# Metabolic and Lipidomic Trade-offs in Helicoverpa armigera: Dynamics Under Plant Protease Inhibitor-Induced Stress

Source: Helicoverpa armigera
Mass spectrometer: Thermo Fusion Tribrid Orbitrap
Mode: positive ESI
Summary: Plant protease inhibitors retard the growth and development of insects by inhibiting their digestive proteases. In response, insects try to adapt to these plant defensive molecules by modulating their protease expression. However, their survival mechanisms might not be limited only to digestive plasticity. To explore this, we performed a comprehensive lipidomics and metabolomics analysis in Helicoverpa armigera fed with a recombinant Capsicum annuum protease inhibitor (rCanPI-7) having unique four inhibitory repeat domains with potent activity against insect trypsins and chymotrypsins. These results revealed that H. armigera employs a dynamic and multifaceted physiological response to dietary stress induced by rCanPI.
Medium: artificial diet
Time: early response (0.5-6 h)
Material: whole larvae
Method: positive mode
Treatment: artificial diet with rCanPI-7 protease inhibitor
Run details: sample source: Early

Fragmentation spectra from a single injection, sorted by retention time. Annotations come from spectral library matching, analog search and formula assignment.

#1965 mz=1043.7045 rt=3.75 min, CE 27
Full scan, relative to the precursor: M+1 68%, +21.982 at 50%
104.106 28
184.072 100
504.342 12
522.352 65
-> Composition C52H105N2O14P2+; not identified further. Class: Glycerophospholipids.
Annotated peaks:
504.342: C26H51NO6P+
184.072: C5H15NO4P+
104.106: C5H14NO+

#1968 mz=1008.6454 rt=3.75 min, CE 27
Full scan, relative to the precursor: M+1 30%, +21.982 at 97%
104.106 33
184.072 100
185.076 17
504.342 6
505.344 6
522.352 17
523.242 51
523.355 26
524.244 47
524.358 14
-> Unknown.

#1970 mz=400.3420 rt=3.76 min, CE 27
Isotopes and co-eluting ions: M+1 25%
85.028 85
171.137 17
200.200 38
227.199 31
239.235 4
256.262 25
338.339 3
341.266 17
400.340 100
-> [M+H]+ of CAR 16:0, C23H45NO4 (rule-based lipid annotation).
Annotated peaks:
400.340: C23H46NO4+ (precursor)
341.266: C20H37O4+ loss of C3H9N
338.339: C22H44NO+ loss of CH2O3
256.262: C16H34NO+
239.235: C16H31O+
227.199: C14H27O2+
200.200: C12H26NO+
171.137: C10H19O2+
85.028: C4H5O2+

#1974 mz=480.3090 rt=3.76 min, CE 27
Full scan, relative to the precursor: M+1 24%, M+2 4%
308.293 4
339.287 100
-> LPE 18:1, C23H46NO7P, [M+H]+; lysophosphatidylethanolamine by its class-specific fragments.
Annotated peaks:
339.287: C21H39O3+
308.293: C20H38NO+

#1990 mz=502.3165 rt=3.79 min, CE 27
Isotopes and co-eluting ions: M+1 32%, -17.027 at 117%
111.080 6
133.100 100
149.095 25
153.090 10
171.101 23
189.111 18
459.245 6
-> Level 3: C29H40O6 | [M+NH4]+ | C(CC)c1ccc(C2OC(C(O)CO)C3OC(c4ccc(CCC)cc4)OC(CCC)C3O2)cc1 or isomer.
Annotated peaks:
189.111: C9H17O4+
171.101: C9H15O3+
153.090: C9H13O2+
149.095: C10H13O+
133.100: C10H13+
